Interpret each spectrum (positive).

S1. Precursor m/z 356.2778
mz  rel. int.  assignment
83.086  5  C6H11+
85.029  100  C4H5O2+
87.046  6  C4H7O2+
97.096  5
105.034  19  C7H5O+
119.085  5  C9H11+
121.029  20  C7H5O2+
129.075  5
144.101  6  C7H14NO2+
149.060  5  C9H9O2+
163.076  31  C10H11O2+
179.070  5  C10H11O3+
195.174  30  C13H23O+
213.183  39
297.205  52  C17H29O4+ (C3H9N lost)
298.209  12
356.280  28  precursor
-> Ion formula C20H38NO4+; adduct and structure open. Eluted at 348 s.

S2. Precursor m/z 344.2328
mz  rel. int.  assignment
86.096  4
89.062  33  C4H9O2+ (piece *CCOCCO)
90.064  4
105.036  100  C7H5O+
106.038  7
123.049  5
125.098  3
133.087  31  C6H13O3+ (piece *CCOCCOCCO)
151.093  3
163.078  79  C10H11O2+
164.079  6
177.117  5
217.076  4
243.053  4
261.066  4
-> Best structure, with high confidence: heptaethylene glycol, OCCOCCOCCOCCOCCOCCOCCO (C14H30O8, [M+NH4]+). Eluted at 157 s.
Ranked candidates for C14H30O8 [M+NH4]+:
- heptaethylene glycol, OCCOCCOCCOCCOCCOCCOCCO (0.95)
- none of these (0.05)

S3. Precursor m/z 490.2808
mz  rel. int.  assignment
116.072  17  C5H10NO2+
149.062  11  C9H9O2+
150.091  15  C9H12NO+
164.109  17  C10H14NO+
185.166  12  C10H21N2O+
194.117  13
196.136  16  C11H18NO2+
198.114  64  C10H16NO3+
199.120  7
212.129  36  C11H18NO3+
215.139  8  C10H19N2O3+
216.124  34  C10H18NO4+
217.129  8
230.140  100  C11H20NO4+
231.146  21
234.135  9  C10H20NO5+
248.152  40  C11H22NO5+
263.178  72
264.181  15
265.194  10
291.172  41
292.175  13
293.185  20  C16H25N2O3+
294.189  7
311.201  72
312.204  13
321.184  13
329.210  25
339.193  23  C17H27N2O5+
347.218  9  C16H31N2O6+
357.203  12  C17H29N2O6+
399.079  9
406.238  28  C21H32N3O5+ (CH8O4 lost)
407.169  10
436.247  11  C22H34N3O6+ (3 H2O lost)
454.256  8  C22H36N3O7+ (2 H2O lost)
-> C22H40N3O9+; most likely C22H39N3O9 as [M+H]+. No structure assigned. Likely class: Carboxylic acids and derivatives. Eluted at 143 s.
Ranked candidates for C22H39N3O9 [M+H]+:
- CC(C)CC(NCC(=O)C(O)C(O)C(O)CO)C(=O)NC(C(=O)N1CCCC1C(=O)O)C(C)C (in silico) (0.10)
- CCC(C)C(NCC(=O)C(O)C(O)C(O)CO)C(=O)NC(C(=O)N1CCCC1C(=O)O)C(C)C (in silico) (0.05)
- none of these (0.85)

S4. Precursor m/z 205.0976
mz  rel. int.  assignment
91.054  5  C7H7+
115.055  25  C9H7+ (C2H6N2O2 lost)
116.060  2
117.059  14
118.066  95  C8H8N+ (piece *c1c[nH]c2ccccc12)
119.068  6
130.065  15  C9H8N+ indolylmethyl (quinolinium)
131.070  3
132.081  30  C9H10N+ (piece *Cc1c[nH]c2ccccc12)
133.084  3
142.065  24  C10H8N+ (CH5NO2 lost)
143.073  49
144.081  42  C10H10N+ (CH3NO2 lost)
145.085  4
146.061  100  C9H8NO+ (C2H5NO lost)
147.064  10
155.062  4
159.092  19  C10H11N2+ tryptophan immonium
160.077  3
160.096  2
170.061  17  C11H8NO+ (H2O + NH3 lost)
188.072  17  C11H10NO2+ (NH3 lost)
-> Neutral formula C11H12N2O2 ([M+H]+); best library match Tryptophan, SMILES NC(Cc1c[nH]c2ccccc12)C(=O)O. Belongs to Indoles and derivatives. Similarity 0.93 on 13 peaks. Eluted at 53 s.

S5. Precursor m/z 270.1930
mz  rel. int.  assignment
86.097  4  C5H12N+
98.061  26  C5H8NO+
113.108  7  C6H13N2+
138.129  11  C9H16N+
141.103  13  C7H13N2O+
166.123  12  C10H16NO+
183.149  65  C10H19N2O+ (C2H5N3O lost)
184.152  6
211.144  100  C11H19N2O2+ (CH5N3 lost)
212.148  10
253.166  7  C12H21N4O2+ (NH3 lost)
270.193  22  precursor
-> C12H24N5O2+; most likely C12H23N5O2 as [M+H]+. No structure assigned. Likely class: Carboxylic acids and derivatives. Eluted at 46 s.
Ranked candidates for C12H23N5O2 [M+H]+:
- cyclo(L-Leu-Arg), CC(C)CC1NC(=O)C(CCCNC(=N)N)NC1=O (0.44)
- CCC(C)C1NC(=O)C(CCCNC(=N)N)NC1=O (in silico) (0.07)
- none of these (0.49)

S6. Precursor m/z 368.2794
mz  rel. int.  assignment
81.071  5  C6H9+
85.030  100  C4H5O2+
86.034  5
91.057  2
93.069  2
95.086  7  C7H11+
97.065  2
105.070  6  C8H9+
107.086  4
109.102  7  C8H13+
119.086  5  C9H11+
123.117  4  C9H15+
133.103  5  C10H13+
137.095  3
144.103  21  C7H14NO2+
145.105  3
147.117  6  C11H15+
151.115  2
157.051  4  C7H9O4+
163.147  4  C12H19+
189.163  9  C14H21+
207.175  4  C14H23O+
215.024  3
309.207  5  C18H29O4+ (C3H9N lost)
366.136  4
368.279  78  precursor
-> Level 3: CAR 14:2 | C21H37NO4 | [M+H]+. The chain is known only by its carbons and double bonds. Eluted at 338 s.

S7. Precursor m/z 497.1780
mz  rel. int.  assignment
125.094  1
133.102  1
149.059  1
157.085  1
161.099  1
163.107  1
175.112  1
177.111  1
183.102  1
194.115  1
233.079  25  C11H14NaO4+
234.081  3
235.085  1
261.108  1
305.096  1
375.141  1
381.093  22  C19H18NaO7+
382.097  6
383.099  1
480.292  1
494.305  1
495.296  1
497.179  100  precursor
-> C25H30NaO9+; most likely C25H30O9 as [M+Na]+. No structure assigned. Eluted at 340 s.

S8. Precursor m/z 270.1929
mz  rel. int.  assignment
85.041  3
86.098  4  C5H12N+
98.061  27  C5H8NO+
113.107  4  C6H13N2+
138.128  8  C9H16N+
141.102  11  C7H13N2O+
166.123  15  C10H16NO+
167.126  3
183.150  62  C10H19N2O+ (C2H5N3O lost)
184.153  5
211.144  100  C11H19N2O2+ (CH5N3 lost)
212.148  9
253.166  6  C12H21N4O2+ (NH3 lost)
270.193  18  precursor
-> C12H24N5O2+; most likely C12H23N5O2 as [M+H]+. No structure assigned. Likely class: Carboxylic acids and derivatives. Eluted at 45 s.
Ranked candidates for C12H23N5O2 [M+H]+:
- cyclo(L-Leu-Arg), CC(C)CC1NC(=O)C(CCCNC(=N)N)NC1=O (0.44)
- CCC(C)C1NC(=O)C(CCCNC(=N)N)NC1=O (in silico) (0.07)
- none of these (0.49)

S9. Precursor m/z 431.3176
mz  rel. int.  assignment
95.086  5  C7H11+
105.070  5  C8H9+
107.087  6  C8H11+
109.101  5  C8H13+
113.097  7
119.086  6  C9H11+
121.101  6  C9H13+
131.086  5  C10H11+
133.103  8  C10H13+
135.117  5  C10H15+
145.102  18  C11H13+
147.118  9  C11H15+
157.102  7  C12H13+
159.118  13  C12H15+
161.132  6  C12H17+
171.117  6  C13H15+
173.132  7  C13H17+
175.148  4  C13H19+
185.133  6  C14H17+
199.149  11  C15H19+
213.165  13  C16H21+
215.178  5
227.180  13  C17H23+
239.180  7  C18H23+
241.196  9  C18H25+
253.196  11  C19H25+
254.202  10
255.211  12  C19H27+
257.191  4
305.212  8  C19H29O3+
331.230  5  C21H31O3+
367.302  18
368.305  4
395.296  5  C27H39O2+ (2 H2O lost)
413.307  100  C27H41O3+ (H2O lost)
414.310  27
-> [M+H-2H2O]+ of C27H46O6; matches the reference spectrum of CC(CCCC(CO)C(=O)O)C1CCC2C3C(O)CC4CC(O)CCC4(C)C3CC(O)C12C. Eluted at 330 s.

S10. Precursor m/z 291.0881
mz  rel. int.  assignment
84.081  9
119.047  3
123.045  67  C7H7O2+
124.050  6
127.041  3  C6H7O3+
130.088  48
131.004  4
133.069  4
137.022  4  C7H5O3+
139.040  100  C7H7O3+
140.041  3
143.051  5  C10H7O+
147.045  27  C9H7O2+
161.061  14  C10H9O2+
163.040  5  C9H7O3+
165.055  6  C9H9O3+
179.071  5  C10H11O3+
189.054  5  C11H9O3+
207.068  8  C11H11O4+ (C4H4O2 lost)
-> Neutral formula C15H14O6 ([M+H]+); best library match epicatechin, SMILES Oc1cc(O)c2c(c1)OC(c1ccc(O)c(O)c1)C(O)C2. Could also be 3`,4,4`,5,7-Pentahydroxyflavan (Oc1cc(O)c2c(c1)OC(c1ccc(O)c(O)c1)CC2O). Compound class: Flavonoids. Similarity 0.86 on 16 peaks. Eluted at 107 s.

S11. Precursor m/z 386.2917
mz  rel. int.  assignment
67.057  5
81.073  13
83.087  7  C6H11+
85.029  10  C4H5O2+
93.069  2  C7H9+
95.086  59  C7H11+
96.089  6
97.103  10  C7H13+
105.070  8  C8H9+
109.102  47  C8H13+
110.105  3
119.050  3  C8H7O+
119.084  5  C9H11+
121.067  3  C8H9O+
123.082  2  C8H11O+
123.118  18  C9H15+
124.123  4
135.022  3
144.105  16
145.050  3  C6H9O4+
145.104  3  C11H13+
147.117  3  C11H15+
165.163  29  C12H21+
177.130  4  C12H17O+
183.176  22  C12H23O+
189.169  3
327.216  6  C18H31O5+ (C3H9N lost)
386.291  100  precursor
-> Ion formula C21H40NO5+; adduct and structure open. Eluted at 328 s.

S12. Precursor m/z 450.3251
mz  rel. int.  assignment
119.086  6  C9H11+
121.102  8  C9H13+
133.103  10  C10H13+
135.118  11  C10H15+
145.103  7  C11H13+
147.119  13  C11H15+
149.134  13  C11H17+
158.083  23  C7H12NO3+
159.119  11  C12H15+
161.134  15  C12H17+
163.113  7  C11H15O+
163.149  7  C12H19+
175.150  15  C13H19+
177.128  11  C12H17O+
187.149  7  C14H19+
189.166  11  C14H21+
199.150  6  C15H19+
201.165  31  C15H21+
202.168  6
211.150  6  C16H19+
213.166  9  C16H21+
215.181  23  C16H23+
227.182  6  C17H23+
229.160  6  C16H21O+
238.146  7  C13H20NO3+
239.181  6  C18H23+
243.212  6  C18H27+
252.160  7  C14H22NO3+
254.203  6
321.260  29  C24H33+
322.264  8
339.271  55  C24H35O+
340.274  17
413.309  6
414.304  100  C26H40NO3+ (2 H2O lost)
415.307  26
-> [M+H]+ of Glycoursodeoxycholic acid (C26H43NO5); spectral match. CC(CCC(=O)NCC(=O)O)C1CCC2C3C(O)CC4CC(O)CCC4(C)C3CCC12C The isomer glycodeoxycholic acid (CC(CCC(=O)NCC(=O)O)C1CCC2C3CCC4CC(O)CCC4(C)C3CC(O)C12C) fits about as well. Belongs to Steroids and steroid derivatives. Eluted at 318 s.

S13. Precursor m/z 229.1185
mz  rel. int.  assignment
72.083  48  C4H10N+
84.046  100  C4H6NO+
86.098  13  C5H12N+
105.032  14  C7H5O+
116.070  9  C5H10NO2+
118.087  8  C5H12NO2+
138.091  11  C8H12NO+ (C2H5NO3 lost)
141.102  6  C7H13N2O+ (C3H4O3 lost)
149.061  12  C9H9O2+ (CH8N2O2 lost)
155.123  5
167.071  11  C9H11O3+ (CH6N2O lost)
183.114  16  C9H15N2O2+ (CH2O2 lost)
-> C10H17N2O4+; most likely C10H16N2O4 as [M+H]+. No structure assigned. Likely class: Carboxylic acids and derivatives. Eluted at 55 s.
Ranked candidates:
- Pyroglutamylvaline, CC(C)C(NC(=O)C1CCC(=O)N1)C(=O)O as [M+H]+ (0.08)
- H-glu-val-oh, CC(C)C(NC(=O)C(N)CCC(=O)O)C(=O)O as [M+H-H2O]+ (0.05)
- none of these (0.87)

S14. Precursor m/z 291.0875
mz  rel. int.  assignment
105.036  2
105.071  2
119.050  7  C8H7O+
123.045  62  C7H7O2+
124.049  6
133.065  2  C9H9O+
137.025  2  C7H5O3+
139.040  100  C7H7O3+
140.044  6
143.050  4  C10H7O+
144.103  5
147.044  29  C9H7O2+
148.048  3
153.055  2  C8H9O3+
161.060  17  C10H9O2+
163.041  2  C9H7O3+
165.055  6  C9H9O3+
177.056  4  C10H9O3+
179.070  9  C10H11O3+
189.055  4  C11H9O3+
207.067  13  C11H11O4+ (C4H4O2 lost)
-> Putatively epicatechin (C15H14O6, [M+H]+): Oc1cc(O)c2c(c1)OC(c1ccc(O)c(O)c1)C(O)C2 Ambiguous: 3`,4,4`,5,7-Pentahydroxyflavan (Oc1cc(O)c2c(c1)OC(c1ccc(O)c(O)c1)CC2O) fits too. Eluted at 92 s.

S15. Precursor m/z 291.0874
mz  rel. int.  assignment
110.978  3
119.049  9  C8H7O+
123.046  55  C7H7O2+
124.050  3
139.040  100  C7H7O3+
140.043  6
141.046  3
143.051  6  C10H7O+
144.104  23
147.045  31  C9H7O2+
151.041  4  C8H7O3+
161.060  17  C10H9O2+
163.042  4  C9H7O3+
165.055  11  C9H9O3+
177.055  4  C10H9O3+
179.070  12  C10H11O3+
189.054  6  C11H9O3+
197.012  3
207.065  9  C11H11O4+ (C4H4O2 lost)
215.022  4
-> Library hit: epicatechin; C15H14O6; [M+H]+; c1cc(C2Oc3cc(O)cc(O)c3CC2O)cc(O)c1O. Ambiguous: 3`,4,4`,5,7-Pentahydroxyflavan (Oc1cc(O)c2c(c1)OC(c1ccc(O)c(O)c1)CC2O) fits too. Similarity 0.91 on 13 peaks. Eluted at 82 s.

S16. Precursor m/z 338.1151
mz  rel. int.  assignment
105.037  27  C4H9OS+
110.074  17
116.074  58
134.099  14
144.106  100
145.107  15
167.075  24
181.054  22
193.140  14  C13H18F+
197.134  29
201.011  17
320.204  18
336.148  14
338.115  48  precursor
-> Formula only (level 4): ion C16H18F2N3OS+; adduct uncertain. Eluted at 190 s.

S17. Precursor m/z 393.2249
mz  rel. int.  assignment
72.083  5  C4H10N+
112.041  4  C5H6NO2+
114.092  8  C6H12NO+
116.072  5  C5H10NO2+
150.092  52  C9H12NO+
151.040  15  C8H7O3+
151.092  5
154.089  6
161.068  6
164.108  18  C10H14NO+
180.101  13
182.118  16  C10H16NO2+
198.113  32  C10H16NO3+
210.112  15  C11H16NO3+
212.131  14  C11H18NO3+
213.133  5
216.124  100  C10H18NO4+
217.127  10
230.140  45  C11H20NO4+
231.142  5
231.172  12  C11H23N2O3+
234.133  5  C10H20NO5+
241.151  7
248.152  4  C11H22NO5+
258.135  6  C12H20NO5+
263.175  8  C15H23N2O2+
291.173  6  C16H23N2O3+
307.168  10  C16H23N2O4+ (CH10O4 lost)
309.183  91  C16H25N2O4+ (CH8O4 lost)
310.183  10
311.194  6
339.193  27  C17H27N2O5+ (3 H2O lost)
355.191  8
357.203  31  C17H29N2O6+ (2 H2O lost)
358.204  5
375.216  12  C17H31N2O7+ (H2O lost)
-> C17H33N2O8+; most likely C17H32N2O8 as [M+H]+. No structure assigned. Eluted at 83 s.

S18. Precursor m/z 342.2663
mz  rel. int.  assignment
81.072  3
85.030  100  C4H5O2+
93.071  4
95.088  2
97.069  5
105.035  54  C7H5O+
105.072  3
106.037  4
116.989  3
123.044  3
133.104  4
144.103  14  C7H14NO2+
145.105  3
157.050  4  C7H9O4+
163.076  51  C10H11O2+
163.150  9  C12H19+
164.081  8
171.109  2
181.160  8  C12H21O+
188.096  2
191.110  2
199.171  3
215.063  2
261.184  2
283.194  12  C16H27O4+ (C3H9N lost)
285.201  3
342.266  21  precursor
-> acylcarnitine; CAR 12:1; C19H35NO4; [M+H]+. Eluted at 321 s.

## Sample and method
Sample origin: Homo sapiens
Acquired on: maXis
Preparation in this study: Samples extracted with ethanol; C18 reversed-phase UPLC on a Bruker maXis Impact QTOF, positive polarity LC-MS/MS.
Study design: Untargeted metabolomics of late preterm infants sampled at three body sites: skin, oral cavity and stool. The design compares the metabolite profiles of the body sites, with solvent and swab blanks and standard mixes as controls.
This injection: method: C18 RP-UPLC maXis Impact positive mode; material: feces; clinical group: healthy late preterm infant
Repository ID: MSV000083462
